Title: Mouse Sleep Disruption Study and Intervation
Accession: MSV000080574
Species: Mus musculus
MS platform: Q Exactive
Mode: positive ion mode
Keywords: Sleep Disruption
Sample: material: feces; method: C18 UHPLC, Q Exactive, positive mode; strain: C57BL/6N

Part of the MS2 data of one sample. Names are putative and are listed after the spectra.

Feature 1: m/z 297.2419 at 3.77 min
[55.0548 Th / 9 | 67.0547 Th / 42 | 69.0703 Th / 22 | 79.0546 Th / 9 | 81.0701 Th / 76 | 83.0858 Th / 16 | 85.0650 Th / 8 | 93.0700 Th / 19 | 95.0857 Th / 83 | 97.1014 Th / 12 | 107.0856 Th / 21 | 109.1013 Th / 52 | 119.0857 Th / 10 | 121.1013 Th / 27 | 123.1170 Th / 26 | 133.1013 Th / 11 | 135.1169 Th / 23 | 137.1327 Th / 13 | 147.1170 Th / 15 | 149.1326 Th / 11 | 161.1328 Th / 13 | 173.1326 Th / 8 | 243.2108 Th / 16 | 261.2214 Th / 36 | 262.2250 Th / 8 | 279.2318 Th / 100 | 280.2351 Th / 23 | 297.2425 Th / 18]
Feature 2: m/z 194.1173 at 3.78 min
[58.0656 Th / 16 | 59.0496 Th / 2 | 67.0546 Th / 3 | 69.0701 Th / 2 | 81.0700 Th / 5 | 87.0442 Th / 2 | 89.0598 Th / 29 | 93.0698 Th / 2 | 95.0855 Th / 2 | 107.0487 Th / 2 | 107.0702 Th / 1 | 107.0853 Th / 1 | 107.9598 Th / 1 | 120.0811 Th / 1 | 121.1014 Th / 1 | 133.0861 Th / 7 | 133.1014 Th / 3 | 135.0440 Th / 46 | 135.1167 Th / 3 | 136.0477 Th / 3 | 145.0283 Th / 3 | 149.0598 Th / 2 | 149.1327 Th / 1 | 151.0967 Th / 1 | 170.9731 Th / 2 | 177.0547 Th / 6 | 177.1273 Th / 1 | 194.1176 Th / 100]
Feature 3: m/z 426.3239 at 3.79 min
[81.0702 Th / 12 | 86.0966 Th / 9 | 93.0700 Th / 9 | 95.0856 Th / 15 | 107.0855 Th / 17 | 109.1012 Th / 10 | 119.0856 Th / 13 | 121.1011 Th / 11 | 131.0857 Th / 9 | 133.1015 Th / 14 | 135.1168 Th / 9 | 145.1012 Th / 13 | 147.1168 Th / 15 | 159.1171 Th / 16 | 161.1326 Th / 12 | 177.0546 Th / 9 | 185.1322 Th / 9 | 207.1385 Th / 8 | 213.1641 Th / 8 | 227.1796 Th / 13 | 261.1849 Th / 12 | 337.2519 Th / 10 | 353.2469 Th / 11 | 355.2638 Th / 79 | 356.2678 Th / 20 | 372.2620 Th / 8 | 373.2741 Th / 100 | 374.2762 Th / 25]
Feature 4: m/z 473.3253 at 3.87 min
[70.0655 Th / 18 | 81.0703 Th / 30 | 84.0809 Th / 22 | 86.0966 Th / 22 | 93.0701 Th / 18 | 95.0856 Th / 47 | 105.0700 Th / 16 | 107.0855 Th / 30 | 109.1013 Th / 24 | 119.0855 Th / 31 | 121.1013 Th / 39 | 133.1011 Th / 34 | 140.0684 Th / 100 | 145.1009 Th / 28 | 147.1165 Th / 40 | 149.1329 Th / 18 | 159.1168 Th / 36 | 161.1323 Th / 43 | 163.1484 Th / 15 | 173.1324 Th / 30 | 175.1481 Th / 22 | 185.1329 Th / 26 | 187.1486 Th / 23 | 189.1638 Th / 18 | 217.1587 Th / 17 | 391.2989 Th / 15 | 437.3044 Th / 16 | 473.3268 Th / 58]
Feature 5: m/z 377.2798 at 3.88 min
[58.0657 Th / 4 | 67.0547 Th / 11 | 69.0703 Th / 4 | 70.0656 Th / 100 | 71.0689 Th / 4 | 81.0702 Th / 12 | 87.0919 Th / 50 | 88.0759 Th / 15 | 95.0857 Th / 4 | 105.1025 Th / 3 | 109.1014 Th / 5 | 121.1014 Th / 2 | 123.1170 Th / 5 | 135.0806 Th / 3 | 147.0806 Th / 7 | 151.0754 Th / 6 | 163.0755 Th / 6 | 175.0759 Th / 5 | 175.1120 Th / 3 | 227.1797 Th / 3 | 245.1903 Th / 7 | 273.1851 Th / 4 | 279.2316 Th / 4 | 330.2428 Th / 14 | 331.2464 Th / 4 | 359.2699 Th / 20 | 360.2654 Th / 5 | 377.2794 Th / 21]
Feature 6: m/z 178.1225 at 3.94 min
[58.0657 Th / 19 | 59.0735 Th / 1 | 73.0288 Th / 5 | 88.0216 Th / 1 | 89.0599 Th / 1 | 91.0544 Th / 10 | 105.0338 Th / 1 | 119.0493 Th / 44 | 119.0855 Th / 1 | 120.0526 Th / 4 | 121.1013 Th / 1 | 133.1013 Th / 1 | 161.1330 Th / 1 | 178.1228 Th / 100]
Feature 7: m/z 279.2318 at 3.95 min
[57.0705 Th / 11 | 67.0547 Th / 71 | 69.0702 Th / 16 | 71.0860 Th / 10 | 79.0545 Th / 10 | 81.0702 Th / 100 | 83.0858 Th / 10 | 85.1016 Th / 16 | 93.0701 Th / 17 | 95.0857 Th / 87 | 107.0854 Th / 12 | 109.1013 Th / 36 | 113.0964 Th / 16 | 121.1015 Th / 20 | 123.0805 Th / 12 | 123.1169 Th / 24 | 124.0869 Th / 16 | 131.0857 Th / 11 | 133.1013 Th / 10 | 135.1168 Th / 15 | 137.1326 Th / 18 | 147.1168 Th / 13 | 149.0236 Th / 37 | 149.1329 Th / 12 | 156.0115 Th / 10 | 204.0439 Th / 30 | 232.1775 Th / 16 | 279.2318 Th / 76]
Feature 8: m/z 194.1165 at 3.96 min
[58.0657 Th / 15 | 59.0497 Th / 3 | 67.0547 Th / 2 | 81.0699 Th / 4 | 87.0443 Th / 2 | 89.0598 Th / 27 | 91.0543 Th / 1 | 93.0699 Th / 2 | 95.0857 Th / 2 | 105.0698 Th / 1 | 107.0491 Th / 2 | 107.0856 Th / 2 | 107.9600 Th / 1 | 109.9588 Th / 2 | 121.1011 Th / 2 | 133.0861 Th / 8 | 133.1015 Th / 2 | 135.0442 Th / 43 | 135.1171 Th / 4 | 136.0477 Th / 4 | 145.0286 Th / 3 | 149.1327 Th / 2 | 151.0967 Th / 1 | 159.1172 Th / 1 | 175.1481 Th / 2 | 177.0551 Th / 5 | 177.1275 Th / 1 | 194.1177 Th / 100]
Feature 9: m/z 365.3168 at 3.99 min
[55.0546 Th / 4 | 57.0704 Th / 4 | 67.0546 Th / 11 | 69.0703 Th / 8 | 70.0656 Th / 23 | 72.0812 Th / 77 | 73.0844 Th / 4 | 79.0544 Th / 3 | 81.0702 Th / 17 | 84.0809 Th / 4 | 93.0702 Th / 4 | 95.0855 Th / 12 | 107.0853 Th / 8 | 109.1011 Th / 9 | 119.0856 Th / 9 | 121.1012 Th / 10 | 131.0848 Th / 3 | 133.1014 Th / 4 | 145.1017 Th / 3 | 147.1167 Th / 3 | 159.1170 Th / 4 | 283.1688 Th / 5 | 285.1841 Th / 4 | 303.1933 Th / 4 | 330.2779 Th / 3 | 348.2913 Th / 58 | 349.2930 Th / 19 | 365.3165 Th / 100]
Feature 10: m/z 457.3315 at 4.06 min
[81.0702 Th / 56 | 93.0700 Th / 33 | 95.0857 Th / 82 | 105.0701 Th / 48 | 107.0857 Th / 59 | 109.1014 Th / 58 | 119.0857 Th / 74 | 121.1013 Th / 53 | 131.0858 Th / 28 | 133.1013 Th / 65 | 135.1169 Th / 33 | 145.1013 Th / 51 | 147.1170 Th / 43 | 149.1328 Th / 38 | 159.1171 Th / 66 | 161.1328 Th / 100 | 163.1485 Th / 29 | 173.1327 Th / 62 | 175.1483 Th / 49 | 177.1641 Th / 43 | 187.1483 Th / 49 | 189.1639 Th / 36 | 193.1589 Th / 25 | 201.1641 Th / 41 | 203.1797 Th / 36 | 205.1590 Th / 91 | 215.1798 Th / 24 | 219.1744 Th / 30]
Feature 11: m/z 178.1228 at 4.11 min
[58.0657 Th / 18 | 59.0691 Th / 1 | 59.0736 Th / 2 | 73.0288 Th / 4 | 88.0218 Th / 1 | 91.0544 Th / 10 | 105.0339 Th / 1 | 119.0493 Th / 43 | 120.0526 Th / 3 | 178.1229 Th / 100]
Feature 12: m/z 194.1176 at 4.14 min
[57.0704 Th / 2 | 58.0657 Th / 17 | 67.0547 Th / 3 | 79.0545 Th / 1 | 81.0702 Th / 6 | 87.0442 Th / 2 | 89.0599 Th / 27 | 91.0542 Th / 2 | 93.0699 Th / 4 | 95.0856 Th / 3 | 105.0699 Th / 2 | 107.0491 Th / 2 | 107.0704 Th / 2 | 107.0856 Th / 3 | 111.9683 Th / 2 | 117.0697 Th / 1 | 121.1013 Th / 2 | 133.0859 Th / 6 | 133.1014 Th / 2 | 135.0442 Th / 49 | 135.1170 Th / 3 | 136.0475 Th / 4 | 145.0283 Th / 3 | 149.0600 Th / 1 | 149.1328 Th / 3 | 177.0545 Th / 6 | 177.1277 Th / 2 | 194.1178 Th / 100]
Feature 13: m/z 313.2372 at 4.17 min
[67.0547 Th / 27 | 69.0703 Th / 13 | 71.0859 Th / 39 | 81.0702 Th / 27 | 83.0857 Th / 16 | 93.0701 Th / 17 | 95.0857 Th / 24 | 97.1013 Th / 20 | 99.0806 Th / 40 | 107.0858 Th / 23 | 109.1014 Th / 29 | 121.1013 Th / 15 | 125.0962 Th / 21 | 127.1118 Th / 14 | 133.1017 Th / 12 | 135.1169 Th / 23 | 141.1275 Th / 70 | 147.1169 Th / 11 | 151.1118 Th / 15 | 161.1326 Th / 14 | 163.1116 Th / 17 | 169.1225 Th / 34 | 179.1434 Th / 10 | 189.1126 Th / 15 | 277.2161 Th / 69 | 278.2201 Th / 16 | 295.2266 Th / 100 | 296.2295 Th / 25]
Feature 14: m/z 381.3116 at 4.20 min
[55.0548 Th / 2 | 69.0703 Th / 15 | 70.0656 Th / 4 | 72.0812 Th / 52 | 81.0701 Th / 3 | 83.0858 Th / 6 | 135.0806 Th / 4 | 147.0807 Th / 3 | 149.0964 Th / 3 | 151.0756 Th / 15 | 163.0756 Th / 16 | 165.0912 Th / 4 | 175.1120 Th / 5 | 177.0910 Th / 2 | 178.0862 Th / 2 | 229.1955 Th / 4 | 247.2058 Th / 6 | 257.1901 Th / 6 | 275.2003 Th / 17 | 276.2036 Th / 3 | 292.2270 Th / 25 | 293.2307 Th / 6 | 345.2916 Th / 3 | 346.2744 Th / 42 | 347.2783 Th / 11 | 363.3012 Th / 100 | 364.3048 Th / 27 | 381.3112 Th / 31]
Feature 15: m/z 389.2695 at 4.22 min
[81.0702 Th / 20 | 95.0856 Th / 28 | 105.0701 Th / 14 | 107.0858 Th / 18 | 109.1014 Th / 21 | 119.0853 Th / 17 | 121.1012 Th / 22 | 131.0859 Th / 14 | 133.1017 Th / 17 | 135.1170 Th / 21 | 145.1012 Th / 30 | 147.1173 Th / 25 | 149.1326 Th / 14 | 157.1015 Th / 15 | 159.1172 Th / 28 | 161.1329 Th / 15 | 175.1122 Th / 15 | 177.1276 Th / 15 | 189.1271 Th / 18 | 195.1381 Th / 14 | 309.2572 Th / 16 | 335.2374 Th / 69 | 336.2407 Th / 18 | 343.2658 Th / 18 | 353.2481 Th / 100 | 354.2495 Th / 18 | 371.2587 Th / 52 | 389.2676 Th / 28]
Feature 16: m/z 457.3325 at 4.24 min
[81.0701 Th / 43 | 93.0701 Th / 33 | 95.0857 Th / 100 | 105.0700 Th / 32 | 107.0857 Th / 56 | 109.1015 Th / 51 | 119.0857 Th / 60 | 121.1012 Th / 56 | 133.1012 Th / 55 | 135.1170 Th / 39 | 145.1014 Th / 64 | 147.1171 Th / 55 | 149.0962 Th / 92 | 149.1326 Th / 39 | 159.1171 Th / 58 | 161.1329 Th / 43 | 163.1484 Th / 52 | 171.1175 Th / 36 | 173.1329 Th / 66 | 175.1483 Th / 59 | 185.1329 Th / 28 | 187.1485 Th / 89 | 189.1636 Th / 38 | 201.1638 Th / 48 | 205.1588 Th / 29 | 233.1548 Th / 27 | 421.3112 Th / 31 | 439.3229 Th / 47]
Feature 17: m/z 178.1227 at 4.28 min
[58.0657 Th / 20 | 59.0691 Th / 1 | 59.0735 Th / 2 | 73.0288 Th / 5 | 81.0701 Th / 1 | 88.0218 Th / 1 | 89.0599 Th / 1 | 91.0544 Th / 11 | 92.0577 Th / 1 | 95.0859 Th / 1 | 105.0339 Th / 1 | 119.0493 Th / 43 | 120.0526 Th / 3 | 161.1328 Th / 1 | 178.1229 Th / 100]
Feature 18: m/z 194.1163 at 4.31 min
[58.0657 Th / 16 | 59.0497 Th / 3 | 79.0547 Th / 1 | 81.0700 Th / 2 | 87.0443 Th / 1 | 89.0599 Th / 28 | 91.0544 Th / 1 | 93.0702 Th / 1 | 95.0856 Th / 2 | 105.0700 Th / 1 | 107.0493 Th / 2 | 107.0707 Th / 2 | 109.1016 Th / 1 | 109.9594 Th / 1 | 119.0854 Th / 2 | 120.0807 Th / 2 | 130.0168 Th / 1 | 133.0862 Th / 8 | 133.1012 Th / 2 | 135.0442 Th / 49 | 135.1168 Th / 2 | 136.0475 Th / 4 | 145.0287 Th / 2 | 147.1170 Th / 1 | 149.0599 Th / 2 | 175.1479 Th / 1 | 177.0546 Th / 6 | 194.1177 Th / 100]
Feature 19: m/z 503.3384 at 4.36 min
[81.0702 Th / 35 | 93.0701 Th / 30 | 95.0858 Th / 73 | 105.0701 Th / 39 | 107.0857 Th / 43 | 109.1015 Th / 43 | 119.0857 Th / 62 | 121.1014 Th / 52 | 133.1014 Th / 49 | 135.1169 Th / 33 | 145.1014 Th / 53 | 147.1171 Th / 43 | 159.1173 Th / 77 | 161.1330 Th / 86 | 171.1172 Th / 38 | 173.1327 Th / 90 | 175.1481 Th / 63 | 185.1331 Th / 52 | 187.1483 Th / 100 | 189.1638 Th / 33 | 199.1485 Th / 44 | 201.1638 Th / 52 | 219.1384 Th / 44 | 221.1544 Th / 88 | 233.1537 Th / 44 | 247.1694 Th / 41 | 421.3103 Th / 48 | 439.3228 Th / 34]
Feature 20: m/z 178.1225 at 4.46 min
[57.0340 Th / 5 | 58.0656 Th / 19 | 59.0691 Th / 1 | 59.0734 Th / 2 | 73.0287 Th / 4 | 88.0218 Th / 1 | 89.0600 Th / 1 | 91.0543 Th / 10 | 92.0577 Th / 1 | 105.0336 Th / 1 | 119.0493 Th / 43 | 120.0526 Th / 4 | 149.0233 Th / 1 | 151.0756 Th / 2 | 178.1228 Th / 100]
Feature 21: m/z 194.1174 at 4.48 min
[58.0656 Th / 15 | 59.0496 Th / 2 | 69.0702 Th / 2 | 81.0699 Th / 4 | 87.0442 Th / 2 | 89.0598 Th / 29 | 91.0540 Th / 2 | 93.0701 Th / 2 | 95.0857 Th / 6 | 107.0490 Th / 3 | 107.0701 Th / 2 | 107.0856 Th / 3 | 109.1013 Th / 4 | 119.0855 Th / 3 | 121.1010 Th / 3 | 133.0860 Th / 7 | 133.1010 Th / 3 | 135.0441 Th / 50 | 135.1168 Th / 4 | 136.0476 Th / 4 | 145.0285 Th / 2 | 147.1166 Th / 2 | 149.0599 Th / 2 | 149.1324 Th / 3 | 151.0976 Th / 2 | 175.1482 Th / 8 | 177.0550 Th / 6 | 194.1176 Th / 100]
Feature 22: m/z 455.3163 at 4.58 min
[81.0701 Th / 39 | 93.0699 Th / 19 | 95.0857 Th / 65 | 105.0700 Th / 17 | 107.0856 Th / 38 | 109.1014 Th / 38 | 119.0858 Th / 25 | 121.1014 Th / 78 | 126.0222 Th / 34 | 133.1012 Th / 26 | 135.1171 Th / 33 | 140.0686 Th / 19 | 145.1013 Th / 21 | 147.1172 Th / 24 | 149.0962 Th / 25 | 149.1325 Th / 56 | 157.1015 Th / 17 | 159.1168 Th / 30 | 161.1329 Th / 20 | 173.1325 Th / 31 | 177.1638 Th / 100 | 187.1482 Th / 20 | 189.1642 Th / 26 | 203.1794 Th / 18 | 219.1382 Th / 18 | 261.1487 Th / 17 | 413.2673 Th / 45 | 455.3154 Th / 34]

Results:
1 (297.2419): Composition C18H33O3+; not identified further.
Fragment ions: 55.0548 = C4H7+; 67.0547 = C5H7+; 69.0703 = C5H9+; 79.0546 = C6H7+; 81.0701 = C6H9+; 83.0858 = C6H11+; 85.0650 = C5H9O+; 93.0700 = C7H9+; 95.0857 = C7H11+; 97.1014 = C7H13+; 107.0856 = C8H11+ (C10H22O3 lost); 109.1013 = C8H13+ (C10H20O3 lost); 119.0857 = C9H11+ (C9H22O3 lost); 121.1013 = C9H13+ (C9H20O3 lost); 123.1170 = C9H15+ (C9H18O3 lost); 133.1013 = C10H13+ (C8H20O3 lost); 135.1169 = C10H15+ (C8H18O3 lost); 137.1327 = C10H17+ (C8H16O3 lost); 147.1170 = C11H15+ (C7H18O3 lost); 149.1326 = C11H17+ (C7H16O3 lost); 161.1328 = C12H17+ (C6H16O3 lost); 243.2108 = C18H27+ (3 H2O lost); 261.2214 = C18H29O+ (2 H2O lost); 279.2318 = C18H31O2+ (H2O lost); 297.2425 = precursor
2 (194.1173): Composition C11H16NO2+; not identified further. (p = 1.00).
Chance of each structure for C11H16NO2 [M]+: (4-carboxyphenyl)methyl-trimethylazanium, C[N+](C)(C)Cc1ccc(C(=O)O)cc1, p=0.15; not listed, p=0.85
Fragment ions: 58.0656 = C3H8N+ (C8H8O2 lost); 59.0496 = C3H7O+ (C8H9NO lost); 67.0546 = C5H7+ (C6H9NO2 lost); 69.0701 = C5H9+ (C6H7NO2 lost); 81.0700 = C6H9+ (C5H7NO2 lost); 87.0442 = C4H7O2+ (C7H9N lost); 93.0698 = C7H9+ (C4H7NO2 lost); 95.0855 = C7H11+ (C4H5NO2 lost); 133.1014 = C10H13+ (CH3NO2 lost); 135.0440 = C8H7O2+ (C3H9N lost); 135.1167 = C10H15+ (CHNO2 lost); 149.0598 = C9H9O2+ (C2H7N lost); 194.1176 = precursor
3 (426.3239): Composition C24H44NO5+; not identified further.
Fragment ions: 81.0702 = C6H9+; 93.0700 = C7H9+; 95.0856 = C7H11+; 107.0855 = C8H11+; 109.1012 = C8H13+; 119.0856 = C9H11+; 121.1011 = C9H13+; 131.0857 = C10H11+; 133.1015 = C10H13+; 135.1168 = C10H15+; 145.1012 = C11H13+; 147.1168 = C11H15+; 159.1171 = C12H15+; 161.1326 = C12H17+; 177.0546 = C10H9O3+; 185.1322 = C14H17+; 207.1385 = C13H19O2+; 213.1641 = C16H21+; 227.1796 = C17H23+ (C7H21NO5 lost); 337.2519 = C24H33O+ (H11NO4 lost); 355.2638 = C24H35O2+ (H9NO3 lost); 373.2741 = C24H37O3+ (2 H2O + NH3 lost)
4 (473.3253): Formula C23H37FN10 ([M+H]+), rings plus double bonds: 10. No structure assigned.
Fragment ions: 70.0655 = C4H8N+; 81.0703 = C6H9+; 84.0809 = C5H10N+; 86.0966 = C5H12N+; 93.0701 = C7H9+; 95.0856 = C7H11+; 105.0700 = C8H9+; 107.0855 = C8H11+; 109.1013 = C8H13+; 119.0855 = C9H11+; 121.1013 = C9H13+; 133.1011 = C10H13+; 145.1009 = C11H13+; 147.1165 = C11H15+; 149.1329 = C11H17+; 159.1168 = C12H15+; 161.1323 = C12H17+; 163.1484 = C12H19+; 173.1324 = C13H17+; 175.1481 = C13H19+; 185.1329 = C14H17+; 187.1486 = C14H19+; 189.1638 = C14H21+; 217.1587 = C13H19N3+•; 391.2989 = C21H36FN6+ (C2H2N4 lost); 473.3268 = precursor
5 (377.2798): Composition C22H37N2O3+; not identified further.
Fragment ions: 67.0547 = C5H7+; 70.0656 = C4H8N+; 81.0702 = C6H9+; 87.0919 = C4H11N2+; 88.0759 = C4H10NO+; 95.0857 = C7H11+; 109.1014 = C8H13+; 123.1170 = C9H15+; 147.0806 = C10H11O+; 151.0754 = C9H11O2+; 163.0755 = C10H11O2+; 175.0759 = C11H11O2+; 245.1903 = C17H25O+ (C5H12N2O2 lost); 273.1851 = C18H25O2+ (C4H12N2O lost); 279.2316 = C18H31O2+ (C4H6N2O lost); 330.2428 = C21H32NO2+ (CH5NO lost); 359.2699 = C22H35N2O2+ (H2O lost); 377.2794 = precursor
6 (178.1225): Composition C11H16NO+; not identified further. (p = 1.00).
Chance of each structure for C11H16NO [M]+: (3-formylphenyl)methyl-trimethylazanium, C[N+](C)(C)Cc1cccc(C=O)c1, p=0.34; (2-formylphenyl)methyl-trimethylazanium, C[N+](C)(C)Cc1ccccc1C=O, p=0.27; trimethyl(phenacyl)azanium, C[N+](C)(C)CC(=O)c1ccccc1, p=0.16; (4-formylphenyl)methyl-trimethylazanium, C[N+](C)(C)Cc1ccc(C=O)cc1, p=0.04; not listed, p=0.19
Fragment ions: 58.0657 = C3H8N+ (C8H8O lost); 91.0544 = C7H7+ (C4H9NO lost); 119.0493 = C8H7O+ (C3H9N lost); 178.1228 = precursor
7 (279.2318): Composition C18H31O2+; not identified further.
Fragment ions: 57.0705 = C4H9+; 67.0547 = C5H7+; 69.0702 = C5H9+; 71.0860 = C5H11+; 79.0545 = C6H7+; 81.0702 = C6H9+ (C12H22O2 lost); 83.0858 = C6H11+ (C12H20O2 lost); 85.1016 = C6H13+ (C12H18O2 lost); 93.0701 = C7H9+ (C11H22O2 lost); 95.0857 = C7H11+ (C11H20O2 lost); 107.0854 = C8H11+ (C10H20O2 lost); 109.1013 = C8H13+ (C10H18O2 lost); 113.0964 = C7H13O+ (C11H18O lost); 121.1015 = C9H13+ (C9H18O2 lost); 123.0805 = C8H11O+ (C10H20O lost); 123.1169 = C9H15+ (C9H16O2 lost); 131.0857 = C10H11+ (C8H20O2 lost); 133.1013 = C10H13+ (C8H18O2 lost); 135.1168 = C10H15+ (C8H16O2 lost); 137.1326 = C10H17+ (C8H14O2 lost); 147.1168 = C11H15+ (C7H16O2 lost); 149.1329 = C11H17+ (C7H14O2 lost); 279.2318 = precursor
8 (194.1165): Composition C11H16NO2+; not identified further.
Chance of each structure for C11H16NO2 [M]+: (4-carboxyphenyl)methyl-trimethylazanium, C[N+](C)(C)Cc1ccc(C(=O)O)cc1, p=0.15; not listed, p=0.85
Fragment ions: 58.0657 = C3H8N+ (C8H8O2 lost); 59.0497 = C3H7O+ (C8H9NO lost); 67.0547 = C5H7+ (C6H9NO2 lost); 81.0699 = C6H9+ (C5H7NO2 lost); 93.0699 = C7H9+ (C4H7NO2 lost); 95.0857 = C7H11+ (C4H5NO2 lost); 107.0491 = C7H7O+ (C4H9NO lost); 107.0856 = C8H11+ (C3H5NO2 lost); 121.1011 = C9H13+ (C2H3NO2 lost); 133.1015 = C10H13+ (CH3NO2 lost); 135.0442 = C8H7O2+ (C3H9N lost); 135.1171 = C10H15+ (CHNO2 lost); 194.1177 = precursor
9 (365.3168): Composition C22H41N2O2+; not identified further. (p = 0.99).
Fragment ions: 55.0546 = C4H7+; 57.0704 = C4H9+; 67.0546 = C5H7+; 69.0703 = C5H9+; 70.0656 = C4H8N+; 72.0812 = C4H10N+; 79.0544 = C6H7+; 81.0702 = C6H9+; 84.0809 = C5H10N+; 93.0702 = C7H9+; 95.0855 = C7H11+; 107.0853 = C8H11+; 109.1011 = C8H13+; 119.0856 = C9H11+; 121.1012 = C9H13+; 133.1014 = C10H13+; 145.1017 = C11H13+; 159.1170 = C12H15+; 348.2913 = C22H38NO2+ (NH3 lost); 365.3165 = precursor
10 (457.3315): Level 3: related to the [M+H]+ ion of 3-Hydroxy-11-ursen-28,13-olide, CC1CCC23CCC4(C)C5(C)CCC6C(C)(C)C(O)CCC6(C)C5C=CC4(OC2=O)C3C1C, with +O -CH2 (+1.9793 Da). 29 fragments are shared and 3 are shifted. Likely C29H44O4, observed as [M+H]+. Treat the relationship as a lead only.
Fragment ions: 81.0702 = C6H9+; 93.0700 = C7H9+; 95.0857 = C7H11+; 105.0701 = C8H9+; 107.0857 = C8H11+; 109.1014 = C8H13+; 119.0857 = C9H11+; 121.1013 = C9H13+; 131.0858 = C10H11+; 133.1013 = C10H13+; 135.1169 = C10H15+; 145.1013 = C11H13+; 147.1170 = C11H15+; 149.1328 = C11H17+; 159.1171 = C12H15+; 161.1328 = C12H17+; 163.1485 = C12H19+; 173.1327 = C13H17+; 175.1483 = C13H19+; 177.1641 = C13H21+; 187.1483 = C14H19+; 189.1639 = C14H21+; 193.1589 = C13H21O+; 201.1641 = C15H21+; 203.1797 = C15H23+; 205.1590 = C14H21O+; 215.1798 = C16H23+
11 (178.1228): Composition C11H16NO+; not identified further. Class: Benzene and substituted derivatives. (p = 1.00).
Chance of each structure for C11H16NO [M]+: (3-formylphenyl)methyl-trimethylazanium, C[N+](C)(C)Cc1cccc(C=O)c1, p=0.34; (2-formylphenyl)methyl-trimethylazanium, C[N+](C)(C)Cc1ccccc1C=O, p=0.27; trimethyl(phenacyl)azanium, C[N+](C)(C)CC(=O)c1ccccc1, p=0.16; (4-formylphenyl)methyl-trimethylazanium, C[N+](C)(C)Cc1ccc(C=O)cc1, p=0.04; not listed, p=0.19
Fragment ions: 58.0657 = C3H8N+ (C8H8O lost); 91.0544 = C7H7+ (C4H9NO lost); 119.0493 = C8H7O+ (C3H9N lost); 178.1229 = precursor
12 (194.1176): Composition C11H16NO2+; not identified further. (p = 1.00).
Chance of each structure for C11H16NO2 [M]+: (4-carboxyphenyl)methyl-trimethylazanium, C[N+](C)(C)Cc1ccc(C(=O)O)cc1, p=0.15; not listed, p=0.85
Fragment ions: 57.0704 = C4H9+ (C7H7NO2 lost); 58.0657 = C3H8N+ (C8H8O2 lost); 67.0547 = C5H7+ (C6H9NO2 lost); 81.0702 = C6H9+ (C5H7NO2 lost); 93.0699 = C7H9+ (C4H7NO2 lost); 95.0856 = C7H11+ (C4H5NO2 lost); 105.0699 = C8H9+ (C3H7NO2 lost); 107.0491 = C7H7O+ (C4H9NO lost); 107.0856 = C8H11+ (C3H5NO2 lost); 121.1013 = C9H13+ (C2H3NO2 lost); 133.1014 = C10H13+ (CH3NO2 lost); 135.0442 = C8H7O2+ (C3H9N lost); 135.1170 = C10H15+ (CHNO2 lost); 194.1178 = precursor
13 (313.2372): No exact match. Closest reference: FA 18:2;O ([M+H]+ 297.2424), shifted by +15.9949 (+O). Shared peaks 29, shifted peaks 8. Ion C18H33O4+, neutral C18H32O4. The formula is firmer than the structure.
Fragment ions: 67.0547 = C5H7+; 69.0703 = C5H9+; 71.0859 = C5H11+; 81.0702 = C6H9+; 83.0857 = C6H11+; 93.0701 = C7H9+; 95.0857 = C7H11+; 97.1013 = C7H13+; 99.0806 = C6H11O+; 107.0858 = C8H11+; 109.1014 = C8H13+; 121.1013 = C9H13+ (C9H20O4 lost); 125.0962 = C8H13O+ (C10H20O3 lost); 127.1118 = C8H15O+ (C10H18O3 lost); 133.1017 = C10H13+ (C8H20O4 lost); 135.1169 = C10H15+ (C8H18O4 lost); 147.1169 = C11H15+ (C7H18O4 lost); 151.1118 = C10H15O+ (C8H18O3 lost); 161.1326 = C12H17+ (C6H16O4 lost); 163.1116 = C11H15O+ (C7H18O3 lost); 169.1225 = C10H17O2+ (C8H16O2 lost); 179.1434 = C12H19O+ (C6H14O3 lost); 277.2161 = C18H29O2+ (2 H2O lost); 295.2266 = C18H31O3+ (H2O lost)
14 (381.3116): Likely formula C22H40N2O3 ([M+H]+, ion C22H41N2O3+). (p = 0.95).
Fragment ions: 69.0703 = C5H9+; 72.0812 = C4H10N+; 83.0858 = C6H11+; 135.0806 = C9H11O+; 151.0756 = C9H11O2+; 163.0756 = C10H11O2+; 175.1120 = C12H15O+; 247.2058 = C17H27O+ (C5H14N2O2 lost); 292.2270 = C18H30NO2+ (C4H11NO lost); 346.2744 = C22H36NO2+ (H2O + NH3 lost); 363.3012 = C22H39N2O2+ (H2O lost); 381.3112 = precursor
15 (389.2695): Composition C24H37O4+; not identified further. Class: Steroids and steroid derivatives. May be an in-source fragment.
Fragment ions: 81.0702 = C6H9+; 95.0856 = C7H11+; 105.0701 = C8H9+; 107.0858 = C8H11+; 109.1014 = C8H13+; 119.0853 = C9H11+; 121.1012 = C9H13+; 131.0859 = C10H11+; 133.1017 = C10H13+; 135.1170 = C10H15+; 145.1012 = C11H13+; 147.1173 = C11H15+; 149.1326 = C11H17+; 157.1015 = C12H13+; 159.1172 = C12H15+; 161.1329 = C12H17+; 175.1122 = C12H15O+; 177.1276 = C12H17O+; 189.1271 = C13H17O+; 195.1381 = C12H19O2+ (C12H18O2 lost); 309.2572 = C23H33+ (CH4O4 lost); 335.2374 = C24H31O+ (3 H2O lost); 353.2481 = C24H33O2+ (2 H2O lost); 371.2587 = C24H35O3+ (H2O lost); 389.2676 = precursor
16 (457.3325): Level 3: related to the [M+H-H2O]+ ion of Asiatic Acid, CC1CCC2(C(=O)O)CCC3(C)C(=CCC4C5(C)CC(O)C(O)C(C)(CO)C5CCC43C)C2C1C, with -CH2 (-14.0157 Da). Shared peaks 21, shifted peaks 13. That gives C29H45O4+. Treat the relationship as a lead only.
Fragment ions: 81.0701 = C6H9+; 93.0701 = C7H9+; 95.0857 = C7H11+; 105.0700 = C8H9+; 107.0857 = C8H11+; 109.1015 = C8H13+; 119.0857 = C9H11+; 121.1012 = C9H13+; 133.1012 = C10H13+; 135.1170 = C10H15+; 145.1014 = C11H13+; 147.1171 = C11H15+; 149.1326 = C11H17+; 159.1171 = C12H15+; 161.1329 = C12H17+; 163.1484 = C12H19+; 171.1175 = C13H15+; 173.1329 = C13H17+; 175.1483 = C13H19+; 185.1329 = C14H17+; 187.1485 = C14H19+; 189.1636 = C14H21+; 201.1638 = C15H21+; 205.1588 = C14H21O+; 233.1548 = C15H21O2+; 421.3112 = C29H41O2+ (2 H2O lost); 439.3229 = C29H43O3+ (H2O lost)
17 (178.1227): Composition C11H16NO+; not identified further.
Chance of each structure for C11H16NO [M]+: (3-formylphenyl)methyl-trimethylazanium, C[N+](C)(C)Cc1cccc(C=O)c1, p=0.34; (2-formylphenyl)methyl-trimethylazanium, C[N+](C)(C)Cc1ccccc1C=O, p=0.27; trimethyl(phenacyl)azanium, C[N+](C)(C)CC(=O)c1ccccc1, p=0.16; (4-formylphenyl)methyl-trimethylazanium, C[N+](C)(C)Cc1ccc(C=O)cc1, p=0.04; not listed, p=0.19
Fragment ions: 58.0657 = C3H8N+ (C8H8O lost); 91.0544 = C7H7+ (C4H9NO lost); 119.0493 = C8H7O+ (C3H9N lost); 178.1229 = precursor
18 (194.1163): Composition C11H16NO2+; not identified further.
Chance of each structure for C11H16NO2 [M]+: (4-carboxyphenyl)methyl-trimethylazanium, C[N+](C)(C)Cc1ccc(C(=O)O)cc1, p=0.15; not listed, p=0.85
Fragment ions: 58.0657 = C3H8N+ (C8H8O2 lost); 59.0497 = C3H7O+ (C8H9NO lost); 95.0856 = C7H11+ (C4H5NO2 lost); 119.0854 = C9H11+ (C2H5NO2 lost); 135.0442 = C8H7O2+ (C3H9N lost); 194.1177 = precursor
19 (503.3384): Formula C30H46O6, ion [M+H]+. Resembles ilexgeninA (CC1CCC2(C(=O)O)CCC3(C)C(=CCC4C5(C)CCC(O)C(C)(C(=O)O)C5CCC43C)C2C1(C)O) but not peak for peak; possibly an isomer. Compound class: Lipids and lipid-like molecules > Prenol lipids.
Fragment ions: 81.0702 = C6H9+; 93.0701 = C7H9+; 95.0858 = C7H11+; 105.0701 = C8H9+; 107.0857 = C8H11+; 109.1015 = C8H13+; 119.0857 = C9H11+; 121.1014 = C9H13+; 133.1014 = C10H13+; 135.1169 = C10H15+; 145.1014 = C11H13+; 147.1171 = C11H15+; 159.1173 = C12H15+; 161.1330 = C12H17+; 171.1172 = C13H15+; 173.1327 = C13H17+; 175.1481 = C13H19+; 185.1331 = C14H17+; 187.1483 = C14H19+; 189.1638 = C14H21+; 199.1485 = C15H19+; 201.1638 = C15H21+; 219.1384 = C14H19O2+; 221.1544 = C14H21O2+; 247.1694 = C16H23O2+; 421.3103 = C29H41O2+ (CH6O4 lost); 439.3228 = C29H43O3+ (CH2O2 + H2O lost)
20 (178.1225): Composition C11H16NO+; not identified further. Class: Benzene and substituted derivatives.
Chance of each structure for C11H16NO [M]+: (3-formylphenyl)methyl-trimethylazanium, C[N+](C)(C)Cc1cccc(C=O)c1, p=0.34; (2-formylphenyl)methyl-trimethylazanium, C[N+](C)(C)Cc1ccccc1C=O, p=0.27; trimethyl(phenacyl)azanium, C[N+](C)(C)CC(=O)c1ccccc1, p=0.16; (4-formylphenyl)methyl-trimethylazanium, C[N+](C)(C)Cc1ccc(C=O)cc1, p=0.04; not listed, p=0.19
Fragment ions: 57.0340 = C3H5O+ (C8H11N lost); 58.0656 = C3H8N+ (C8H8O lost); 91.0543 = C7H7+ (C4H9NO lost); 119.0493 = C8H7O+ (C3H9N lost); 178.1228 = precursor
21 (194.1174): Composition C11H16NO2+; not identified further. (p = 1.00).
Chance of each structure for C11H16NO2 [M]+: (4-carboxyphenyl)methyl-trimethylazanium, C[N+](C)(C)Cc1ccc(C(=O)O)cc1, p=0.15; not listed, p=0.85
Fragment ions: 58.0656 = C3H8N+ (C8H8O2 lost); 59.0496 = C3H7O+ (C8H9NO lost); 81.0699 = C6H9+ (C5H7NO2 lost); 87.0442 = C4H7O2+ (C7H9N lost); 91.0540 = C7H7+ (C4H9NO2 lost); 93.0701 = C7H9+ (C4H7NO2 lost); 95.0857 = C7H11+ (C4H5NO2 lost); 107.0490 = C7H7O+ (C4H9NO lost); 107.0856 = C8H11+ (C3H5NO2 lost); 109.1013 = C8H13+ (C3H3NO2 lost); 119.0855 = C9H11+ (C2H5NO2 lost); 121.1010 = C9H13+ (C2H3NO2 lost); 133.1010 = C10H13+ (CH3NO2 lost); 135.0441 = C8H7O2+ (C3H9N lost); 135.1168 = C10H15+ (CHNO2 lost); 149.0599 = C9H9O2+ (C2H7N lost); 194.1176 = precursor
22 (455.3163): Composition C29H43O4+; not identified further. (p = 1.00).
Fragment ions: 81.0701 = C6H9+; 93.0699 = C7H9+; 95.0857 = C7H11+; 105.0700 = C8H9+; 107.0856 = C8H11+; 109.1014 = C8H13+; 119.0858 = C9H11+; 121.1014 = C9H13+; 133.1012 = C10H13+; 135.1171 = C10H15+; 145.1013 = C11H13+; 147.1172 = C11H15+; 149.0962 = C10H13O+; 149.1325 = C11H17+; 157.1015 = C12H13+; 159.1168 = C12H15+; 161.1329 = C12H17+; 173.1325 = C13H17+; 177.1638 = C13H21+; 187.1482 = C14H19+; 189.1642 = C14H21+; 203.1794 = C15H23+; 219.1382 = C14H19O2+; 261.1487 = C16H21O3+ (C13H22O lost); 413.2673 = C26H37O4+ (C3H6 lost); 455.3154 = precursor
